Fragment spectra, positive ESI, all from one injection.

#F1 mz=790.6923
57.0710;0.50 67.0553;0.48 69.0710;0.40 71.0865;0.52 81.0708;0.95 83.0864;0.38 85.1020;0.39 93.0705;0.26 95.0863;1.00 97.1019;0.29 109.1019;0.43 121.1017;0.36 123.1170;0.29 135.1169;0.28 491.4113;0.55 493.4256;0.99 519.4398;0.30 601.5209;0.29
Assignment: Level 3: TG 46:3 | C49H88O6 | [M+NH4]+. Eluted at 3.4 min. CE 30.
Assigned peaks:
601.5209 C39H69O4+ loss of C10H23NO2
491.4113 C31H55O4+
135.1169 C10H15+
123.1170 C9H15+
121.1017 C9H13+
109.1019 C8H13+
97.1019 C7H13+
95.0863 C7H11+
93.0705 C7H9+
85.1020 C6H13+
83.0864 C6H11+
81.0708 C6H9+
71.0865 C5H11+
69.0710 C5H9+
67.0553 C5H7+
57.0710 C4H9+

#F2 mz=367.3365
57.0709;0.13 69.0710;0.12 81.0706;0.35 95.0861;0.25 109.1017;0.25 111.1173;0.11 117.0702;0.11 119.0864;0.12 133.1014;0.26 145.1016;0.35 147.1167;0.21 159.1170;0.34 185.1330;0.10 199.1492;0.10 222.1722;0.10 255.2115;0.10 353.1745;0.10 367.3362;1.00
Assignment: The ion is C27H43+. Class: Steroids and steroid derivatives. Estimated probability 0.98. Eluted at 3.4 min. CE 30.
Assigned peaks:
367.3362 precursor
255.2115 C19H27+ loss of C8H16
199.1492 C15H19+ loss of C12H24
185.1330 C14H17+ loss of C13H26
159.1170 C12H15+
145.1016 C11H13+
133.1014 C10H13+
119.0864 C9H11+
117.0702 C9H9+
111.1173 C8H15+
109.1017 C8H13+
95.0861 C7H11+
81.0706 C6H9+
69.0710 C5H9+
57.0709 C4H9+

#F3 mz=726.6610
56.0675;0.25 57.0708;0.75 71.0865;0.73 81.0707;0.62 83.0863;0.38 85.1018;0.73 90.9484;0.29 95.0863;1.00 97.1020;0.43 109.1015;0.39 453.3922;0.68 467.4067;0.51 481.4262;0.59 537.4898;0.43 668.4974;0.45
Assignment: Ion formula probably C44H88NO6+. Eluted at 3.4 min. CE 30.
Assigned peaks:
537.4898 C34H65O4+ loss of C10H23NO2
481.4262 C30H57O4+
109.1015 C8H13+
97.1020 C7H13+
95.0863 C7H11+
85.1018 C6H13+
83.0863 C6H11+
81.0707 C6H9+
71.0865 C5H11+
57.0708 C4H9+

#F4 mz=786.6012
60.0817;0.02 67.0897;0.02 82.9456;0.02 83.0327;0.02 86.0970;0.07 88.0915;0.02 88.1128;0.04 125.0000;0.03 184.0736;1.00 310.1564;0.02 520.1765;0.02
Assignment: Lipid: PC 36:2 (C44H84NO8P, [M+H]+). Only the total of carbons and double bonds is known. Eluted at 3.5 min. CE 30.
Assigned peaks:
184.0736 C5H15NO4P+
86.0970 C5H12N+

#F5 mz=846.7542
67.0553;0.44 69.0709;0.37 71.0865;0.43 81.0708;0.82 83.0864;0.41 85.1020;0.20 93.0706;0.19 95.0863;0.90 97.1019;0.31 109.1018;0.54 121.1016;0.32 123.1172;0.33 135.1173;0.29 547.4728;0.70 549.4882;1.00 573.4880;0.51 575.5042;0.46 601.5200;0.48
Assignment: Level 3: TG 50:3 | C53H96O6 | [M+NH4]+. Only the total of carbons and double bonds is known. Eluted at 3.6 min. CE 30.
Assigned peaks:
135.1173 C10H15+
123.1172 C9H15+
121.1016 C9H13+
109.1018 C8H13+
97.1019 C7H13+
95.0863 C7H11+
93.0706 C7H9+
85.1020 C6H13+
83.0864 C6H11+
81.0708 C6H9+
71.0865 C5H11+
69.0709 C5H9+
67.0553 C5H7+

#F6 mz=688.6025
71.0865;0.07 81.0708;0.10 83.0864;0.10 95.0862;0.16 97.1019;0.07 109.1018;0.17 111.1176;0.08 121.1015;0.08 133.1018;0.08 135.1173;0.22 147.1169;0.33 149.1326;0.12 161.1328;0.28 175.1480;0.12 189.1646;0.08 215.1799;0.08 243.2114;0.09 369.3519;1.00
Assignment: cholesteryl ester; CE 20:5; C47H74O2; [M+NH4]+. Eluted at 3.6 min. CE 30.
Assigned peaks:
243.2114 C18H27+
215.1799 C16H23+
189.1646 C14H21+
161.1328 C12H17+
149.1326 C11H17+
147.1169 C11H15+
135.1173 C10H15+
133.1018 C10H13+
121.1015 C9H13+
111.1176 C8H15+
109.1018 C8H13+
97.1019 C7H13+
95.0862 C7H11+
83.0864 C6H11+
81.0708 C6H9+
71.0865 C5H11+

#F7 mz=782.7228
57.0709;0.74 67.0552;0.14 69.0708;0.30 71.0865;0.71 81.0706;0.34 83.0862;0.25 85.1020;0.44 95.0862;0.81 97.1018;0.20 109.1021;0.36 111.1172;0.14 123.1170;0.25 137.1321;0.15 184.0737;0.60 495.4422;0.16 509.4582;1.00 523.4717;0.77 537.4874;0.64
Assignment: [M+NH4]+ of TG 45:0, C48H92O6 (rule-based lipid annotation). Sum composition; the individual chains are not resolved. Eluted at 3.6 min. CE 30.
Assigned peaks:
509.4582 C32H61O4+
495.4422 C31H59O4+
123.1170 C9H15+
111.1172 C8H15+
109.1021 C8H13+
97.1018 C7H13+
95.0862 C7H11+
85.1020 C6H13+
83.0862 C6H11+
81.0706 C6H9+
71.0865 C5H11+
69.0708 C5H9+
67.0552 C5H7+
57.0709 C4H9+

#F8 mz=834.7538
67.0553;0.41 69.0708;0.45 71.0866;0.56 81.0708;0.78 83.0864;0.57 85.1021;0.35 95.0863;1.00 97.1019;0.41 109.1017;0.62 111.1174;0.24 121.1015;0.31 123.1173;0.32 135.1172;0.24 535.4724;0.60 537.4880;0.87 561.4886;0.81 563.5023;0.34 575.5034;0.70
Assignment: Lipid: TG 49:2 (C52H96O6, [M+NH4]+). Eluted at 3.6 min. CE 30.
Assigned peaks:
135.1172 C10H15+
123.1173 C9H15+
121.1015 C9H13+
111.1174 C8H15+
109.1017 C8H13+
97.1019 C7H13+
95.0863 C7H11+
85.1021 C6H13+
83.0864 C6H11+
81.0708 C6H9+
71.0866 C5H11+
69.0708 C5H9+
67.0553 C5H7+

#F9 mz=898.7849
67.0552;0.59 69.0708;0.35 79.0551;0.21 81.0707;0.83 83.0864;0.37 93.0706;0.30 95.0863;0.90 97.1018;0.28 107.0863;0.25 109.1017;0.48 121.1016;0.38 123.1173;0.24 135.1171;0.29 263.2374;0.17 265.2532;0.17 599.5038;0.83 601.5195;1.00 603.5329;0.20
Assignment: triacylglycerol; TG 54:5; C57H100O6; [M+NH4]+. Eluted at 3.6 min. CE 30.
Assigned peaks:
265.2532 C18H33O+
135.1171 C10H15+
123.1173 C9H15+
121.1016 C9H13+
109.1017 C8H13+
107.0863 C8H11+
97.1018 C7H13+
95.0863 C7H11+
93.0706 C7H9+
83.0864 C6H11+
81.0707 C6H9+
79.0551 C6H7+
69.0708 C5H9+
67.0552 C5H7+

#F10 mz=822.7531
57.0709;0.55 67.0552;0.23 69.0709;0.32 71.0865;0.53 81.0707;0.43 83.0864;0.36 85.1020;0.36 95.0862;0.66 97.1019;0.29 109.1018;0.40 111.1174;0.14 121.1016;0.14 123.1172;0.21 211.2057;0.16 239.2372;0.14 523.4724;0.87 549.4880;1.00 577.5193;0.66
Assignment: triacylglycerol; TG 48:1; C51H96O6; [M+NH4]+. Eluted at 3.6 min. CE 30.
Assigned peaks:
123.1172 C9H15+
121.1016 C9H13+
111.1174 C8H15+
109.1018 C8H13+
97.1019 C7H13+
95.0862 C7H11+
85.1020 C6H13+
83.0864 C6H11+
81.0707 C6H9+
71.0865 C5H11+
69.0709 C5H9+
67.0552 C5H7+
57.0709 C4H9+

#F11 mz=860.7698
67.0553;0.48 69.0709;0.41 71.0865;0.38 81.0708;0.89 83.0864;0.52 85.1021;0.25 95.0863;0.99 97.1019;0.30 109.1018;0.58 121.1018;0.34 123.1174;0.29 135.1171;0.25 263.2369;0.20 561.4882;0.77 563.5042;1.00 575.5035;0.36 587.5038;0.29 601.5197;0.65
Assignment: [M+NH4]+ of TG 51:3, C54H98O6 (rule-based lipid annotation). Eluted at 3.6 min. CE 30.
Assigned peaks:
135.1171 C10H15+
123.1174 C9H15+
121.1018 C9H13+
109.1018 C8H13+
97.1019 C7H13+
95.0863 C7H11+
85.1021 C6H13+
83.0864 C6H11+
81.0708 C6H9+
71.0865 C5H11+
69.0709 C5H9+
67.0553 C5H7+

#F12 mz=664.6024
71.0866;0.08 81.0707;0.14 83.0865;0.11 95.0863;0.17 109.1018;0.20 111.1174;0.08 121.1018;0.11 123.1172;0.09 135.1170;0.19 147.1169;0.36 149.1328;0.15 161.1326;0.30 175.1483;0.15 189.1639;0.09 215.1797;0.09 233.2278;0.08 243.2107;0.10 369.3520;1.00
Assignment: CE 18:3, C45H74O2, [M+NH4]+; cholesteryl ester by its class-specific fragments. The chain is known only by its carbons and double bonds. Eluted at 3.6 min. CE 30.
Assigned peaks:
233.2278 C17H29+
215.1797 C16H23+
175.1483 C13H19+
161.1326 C12H17+
149.1328 C11H17+
147.1169 C11H15+
135.1170 C10H15+
123.1172 C9H15+
121.1018 C9H13+
111.1174 C8H15+
109.1018 C8H13+
95.0863 C7H11+
83.0865 C6H11+
81.0707 C6H9+
71.0866 C5H11+

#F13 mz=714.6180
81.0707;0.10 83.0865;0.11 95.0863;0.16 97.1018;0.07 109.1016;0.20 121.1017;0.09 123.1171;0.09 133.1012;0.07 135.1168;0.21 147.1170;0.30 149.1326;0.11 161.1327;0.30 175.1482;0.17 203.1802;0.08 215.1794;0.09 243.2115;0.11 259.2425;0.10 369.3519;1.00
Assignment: Lipid: CE 22:6 (C49H76O2, [M+NH4]+). Eluted at 3.6 min. CE 30.
Assigned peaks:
243.2115 C18H27+
203.1802 C15H23+
175.1482 C13H19+
161.1327 C12H17+
149.1326 C11H17+
147.1170 C11H15+
135.1168 C10H15+
133.1012 C10H13+
123.1171 C9H15+
121.1017 C9H13+
109.1016 C8H13+
97.1018 C7H13+
95.0863 C7H11+
83.0865 C6H11+
81.0707 C6H9+

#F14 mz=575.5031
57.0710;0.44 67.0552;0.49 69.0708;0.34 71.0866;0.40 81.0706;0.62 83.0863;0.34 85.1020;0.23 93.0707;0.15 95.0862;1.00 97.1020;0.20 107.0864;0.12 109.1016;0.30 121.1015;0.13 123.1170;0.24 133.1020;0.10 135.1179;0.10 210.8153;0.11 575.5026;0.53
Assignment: The ion is best explained as C37H67O4+. Possibly an in-source product of F8. Eluted at 3.6 min. CE 30.
Assigned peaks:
575.5026 precursor
135.1179 C10H15+
133.1020 C10H13+
123.1170 C9H15+
121.1015 C9H13+
109.1016 C8H13+
107.0864 C8H11+
97.1020 C7H13+
95.0862 C7H11+
93.0707 C7H9+
85.1020 C6H13+
83.0863 C6H11+
81.0706 C6H9+
71.0866 C5H11+
69.0708 C5H9+
67.0552 C5H7+
57.0710 C4H9+

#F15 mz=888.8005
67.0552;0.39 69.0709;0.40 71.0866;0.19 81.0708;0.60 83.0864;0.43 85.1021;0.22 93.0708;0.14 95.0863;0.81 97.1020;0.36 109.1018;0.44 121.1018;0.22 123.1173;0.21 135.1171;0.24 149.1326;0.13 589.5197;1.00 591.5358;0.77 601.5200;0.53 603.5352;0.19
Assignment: triacylglycerol; TG 53:3; C56H102O6; [M+NH4]+. Eluted at 3.6 min. CE 30.
Assigned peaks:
149.1326 C11H17+
135.1171 C10H15+
123.1173 C9H15+
121.1018 C9H13+
109.1018 C8H13+
97.1020 C7H13+
95.0863 C7H11+
93.0708 C7H9+
85.1021 C6H13+
83.0864 C6H11+
81.0708 C6H9+
71.0866 C5H11+
69.0709 C5H9+
67.0552 C5H7+

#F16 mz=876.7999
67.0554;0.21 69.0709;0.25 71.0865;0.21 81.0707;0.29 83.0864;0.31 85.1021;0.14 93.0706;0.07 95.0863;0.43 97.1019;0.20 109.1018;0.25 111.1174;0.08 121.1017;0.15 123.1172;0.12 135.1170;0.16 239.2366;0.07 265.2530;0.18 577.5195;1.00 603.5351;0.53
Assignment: [M+NH4]+ of TG 52:2, C55H102O6 (rule-based lipid annotation). Eluted at 3.6 min. CE 30.
Assigned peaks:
135.1170 C10H15+
123.1172 C9H15+
121.1017 C9H13+
111.1174 C8H15+
109.1018 C8H13+
97.1019 C7H13+
95.0863 C7H11+
93.0706 C7H9+
85.1021 C6H13+
83.0864 C6H11+
81.0707 C6H9+
71.0865 C5H11+
69.0709 C5H9+
67.0554 C5H7+

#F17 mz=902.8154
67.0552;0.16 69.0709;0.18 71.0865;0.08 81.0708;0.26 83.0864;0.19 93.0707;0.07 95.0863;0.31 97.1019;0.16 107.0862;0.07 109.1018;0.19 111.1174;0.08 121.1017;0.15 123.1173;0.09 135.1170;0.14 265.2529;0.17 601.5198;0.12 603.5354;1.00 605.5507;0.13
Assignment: [M+NH4]+ of TG 54:3, C57H104O6 (rule-based lipid annotation). Sum composition; the individual chains are not resolved. Eluted at 3.6 min. CE 30.
Assigned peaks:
135.1170 C10H15+
123.1173 C9H15+
121.1017 C9H13+
111.1174 C8H15+
109.1018 C8H13+
107.0862 C8H11+
97.1019 C7H13+
95.0863 C7H11+
93.0707 C7H9+
83.0864 C6H11+
81.0708 C6H9+
71.0865 C5H11+
69.0709 C5H9+
67.0552 C5H7+

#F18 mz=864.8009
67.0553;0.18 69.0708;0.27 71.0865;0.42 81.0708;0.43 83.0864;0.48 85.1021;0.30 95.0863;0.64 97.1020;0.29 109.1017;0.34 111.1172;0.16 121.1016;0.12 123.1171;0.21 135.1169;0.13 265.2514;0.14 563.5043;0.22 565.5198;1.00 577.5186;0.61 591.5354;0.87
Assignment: Lipid: TG 51:1 (C54H102O6, [M+NH4]+). Eluted at 3.7 min. CE 30.
Assigned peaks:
135.1169 C10H15+
123.1171 C9H15+
121.1016 C9H13+
111.1172 C8H15+
109.1017 C8H13+
97.1020 C7H13+
95.0863 C7H11+
85.1021 C6H13+
83.0864 C6H11+
81.0708 C6H9+
71.0865 C5H11+
69.0708 C5H9+
67.0553 C5H7+

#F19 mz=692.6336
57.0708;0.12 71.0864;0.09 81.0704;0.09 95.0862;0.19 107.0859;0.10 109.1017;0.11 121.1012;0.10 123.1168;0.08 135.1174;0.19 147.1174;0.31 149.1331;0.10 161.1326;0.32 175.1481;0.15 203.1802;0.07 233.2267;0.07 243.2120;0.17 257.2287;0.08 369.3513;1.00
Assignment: cholesteryl ester; CE 20:3; C47H78O2; [M+NH4]+. Eluted at 3.7 min. CE 30.
Assigned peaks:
257.2287 C19H29+
243.2120 C18H27+
203.1802 C15H23+
161.1326 C12H17+
149.1331 C11H17+
147.1174 C11H15+
135.1174 C10H15+
123.1168 C9H15+
121.1012 C9H13+
109.1017 C8H13+
107.0859 C8H11+
95.0862 C7H11+
81.0704 C6H9+
71.0864 C5H11+
57.0708 C4H9+

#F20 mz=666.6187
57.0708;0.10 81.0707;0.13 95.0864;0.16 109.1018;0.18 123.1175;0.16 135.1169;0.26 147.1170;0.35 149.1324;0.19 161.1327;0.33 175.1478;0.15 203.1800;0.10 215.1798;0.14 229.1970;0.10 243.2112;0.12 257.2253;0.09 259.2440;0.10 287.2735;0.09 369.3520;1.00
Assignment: cholesteryl ester; CE 18:2; C45H76O2; [M+NH4]+. Eluted at 3.7 min. CE 30.
Assigned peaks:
259.2440 C19H31+
243.2112 C18H27+
229.1970 C17H25+
215.1798 C16H23+
203.1800 C15H23+
161.1327 C12H17+
147.1170 C11H15+
135.1169 C10H15+
123.1175 C9H15+
109.1018 C8H13+
95.0864 C7H11+
81.0707 C6H9+
57.0708 C4H9+

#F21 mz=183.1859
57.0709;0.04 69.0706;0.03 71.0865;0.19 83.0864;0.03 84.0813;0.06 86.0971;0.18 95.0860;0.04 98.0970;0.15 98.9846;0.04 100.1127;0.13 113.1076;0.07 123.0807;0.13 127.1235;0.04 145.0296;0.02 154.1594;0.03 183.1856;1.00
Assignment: The ion is C11H23N2+. Estimated probability 0.95. Eluted at 3.8 min. CE 30.
Assigned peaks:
183.1856 precursor
154.1594 C10H20N+ loss of CH3N
127.1235 C7H15N2+ loss of C4H8
113.1076 C6H13N2+ loss of C5H10
100.1127 C6H14N+ loss of C5H9N
98.0970 C6H12N+ loss of C5H11N
95.0860 C7H11+ loss of C4H12N2
86.0971 C5H12N+ loss of C6H11N
84.0813 C5H10N+ loss of C6H13N
83.0864 C6H11+ loss of C5H12N2
71.0865 C5H11+ loss of C6H12N2
69.0706 C5H9+ loss of C6H14N2
57.0709 C4H9+ loss of C7H14N2
Chance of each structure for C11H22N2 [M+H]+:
N,N'-dipentylmethanediimine, CCCCCN=C=NCCCCC (10%)
not listed (90%)

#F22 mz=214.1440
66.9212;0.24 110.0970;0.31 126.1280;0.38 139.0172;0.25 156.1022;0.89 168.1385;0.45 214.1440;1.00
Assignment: C11H20NO3+; most likely C11H19NO3 as [M+H]+. No structure assigned. Class: Carboxylic acids and derivatives. Estimated probability 0.97. Eluted at 3.8 min. CE 30.
Assigned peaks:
214.1440 precursor
168.1385 C10H18NO+ loss of CH2O2
156.1022 C8H14NO2+ loss of C3H6O
126.1280 C8H16N+ loss of C3H4O3
110.0970 C7H12N+ loss of C4H8O3
Chance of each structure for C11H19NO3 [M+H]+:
CC(=O)CC(C)NC1(C(=O)O)CCCC1 (in silico) (17%)
4-ethyl-6,6-dimethyl-3-(2-oxopropyl)morpholin-2-one, CCN1CC(C)(C)OC(=O)C1CC(C)=O (3%)
4-methyl-2-(4-oxopentan-2-ylideneamino)pentanoic acid, CC(=O)CC(C)=NC(CC(C)C)C(=O)O (3%)
not listed (77%)

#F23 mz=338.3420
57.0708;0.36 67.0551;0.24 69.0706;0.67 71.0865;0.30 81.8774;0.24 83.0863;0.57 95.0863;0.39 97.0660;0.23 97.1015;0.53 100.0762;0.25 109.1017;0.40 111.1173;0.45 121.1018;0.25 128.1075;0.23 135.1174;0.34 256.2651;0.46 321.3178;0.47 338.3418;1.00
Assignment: Tentative: FA 22:1 amide (C22H43NO, [M+H]+). (fatty acid amide). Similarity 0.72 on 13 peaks. Eluted at 3.8 min. CE 30.
Assigned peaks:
338.3418 precursor
321.3178 C22H41O+ loss of NH3
256.2651 C16H34NO+ loss of C6H10
135.1174 C10H15+
121.1018 C9H13+
111.1173 C8H15+
109.1017 C8H13+
100.0762 C5H10NO+
97.1015 C7H13+
95.0863 C7H11+
83.0863 C6H11+
71.0865 C5H11+
69.0706 C5H9+
57.0708 C4H9+

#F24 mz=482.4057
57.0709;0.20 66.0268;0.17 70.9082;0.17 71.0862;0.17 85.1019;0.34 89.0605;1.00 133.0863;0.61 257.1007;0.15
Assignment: C25H56NO7+; most likely C25H52O7 as [M+NH4]+. No structure assigned. Class: Organooxygen compounds. Estimated probability 0.94. Eluted at 4.2 min. CE 30.
Assigned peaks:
85.1019 C6H13+
71.0862 C5H11+
57.0709 C4H9+
Chance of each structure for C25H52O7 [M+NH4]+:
CCCCCCCCCCCCCOCCOCCOCCOCCOCCOCCO (30%)
CC(C)CCCCCCCCCCOCCOCCOCCOCCOCCOCCO (11%)
not listed (59%)

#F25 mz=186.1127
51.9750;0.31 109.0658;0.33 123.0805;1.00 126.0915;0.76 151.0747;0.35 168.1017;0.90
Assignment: The ion is C9H16NO3+. Estimated probability 0.99. Eluted at 4.3 min. CE 30.
Assigned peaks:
126.0915 C7H12NO+ loss of C2H4O2
123.0805 C8H11O+ loss of CH5NO2
109.0658 C7H9O+ loss of C2H7NO2

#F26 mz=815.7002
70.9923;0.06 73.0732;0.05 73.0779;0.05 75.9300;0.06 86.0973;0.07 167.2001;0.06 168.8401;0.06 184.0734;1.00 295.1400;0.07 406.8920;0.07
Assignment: [M+H]+ of SM 42:1;O2, C47H95N2O6P (rule-based lipid annotation). Eluted at 4.3 min. CE 30.
Assigned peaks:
86.0973 C5H12N+

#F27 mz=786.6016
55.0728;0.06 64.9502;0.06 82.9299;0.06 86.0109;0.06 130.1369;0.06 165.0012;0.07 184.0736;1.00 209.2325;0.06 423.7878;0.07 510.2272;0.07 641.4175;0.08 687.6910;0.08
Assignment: PC 36:2, C44H84NO8P, [M+H]+; phosphatidylcholine by its class-specific fragments. Sum composition; the individual chains are not resolved. Eluted at 4.3 min. CE 30.
Assigned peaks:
184.0736 C5H15NO4P+

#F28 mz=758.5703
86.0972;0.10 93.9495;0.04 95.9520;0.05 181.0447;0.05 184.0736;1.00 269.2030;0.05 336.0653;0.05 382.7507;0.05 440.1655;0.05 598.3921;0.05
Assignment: Fragments are those of a phosphatidylcholine. Mass fits PC 34:2, C42H80NO8P, as [M+H]+. Only the total of carbons and double bonds is known. Eluted at 4.3 min. CE 30.
Assigned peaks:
184.0736 C5H15NO4P+
86.0972 C5H12N+

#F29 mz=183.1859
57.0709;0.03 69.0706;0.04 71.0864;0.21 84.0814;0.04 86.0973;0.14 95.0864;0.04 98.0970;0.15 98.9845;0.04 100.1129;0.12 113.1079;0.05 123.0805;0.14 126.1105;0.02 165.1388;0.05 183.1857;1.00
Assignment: The ion is C11H23N2+. Estimated probability 0.95. Eluted at 4.4 min. CE 30.
Assigned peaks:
183.1857 precursor
113.1079 C6H13N2+ loss of C5H10
100.1129 C6H14N+ loss of C5H9N
98.0970 C6H12N+ loss of C5H11N
95.0864 C7H11+ loss of C4H12N2
86.0973 C5H12N+ loss of C6H11N
84.0814 C5H10N+ loss of C6H13N
71.0864 C5H11+ loss of C6H12N2
69.0706 C5H9+ loss of C6H14N2
57.0709 C4H9+ loss of C7H14N2
Chance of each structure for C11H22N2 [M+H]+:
N,N'-dipentylmethanediimine, CCCCCN=C=NCCCCC (10%)
not listed (90%)

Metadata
Organism: Homo sapiens
Acquired on: Thermo Q Exactive Orbitrap
Study design: Untargeted lipidomics of whole blood from patients with maple syrup urine disease (MSUD), MSUD patients after liver transplantation, and healthy controls. The study asks how blood lipid profiles differ between these groups.
Method: reversed-phase C18, positive mode
Extract: methanol
Clinical group: healthy control
Material: whole blood
Sample: sample source: Whole blood
Project: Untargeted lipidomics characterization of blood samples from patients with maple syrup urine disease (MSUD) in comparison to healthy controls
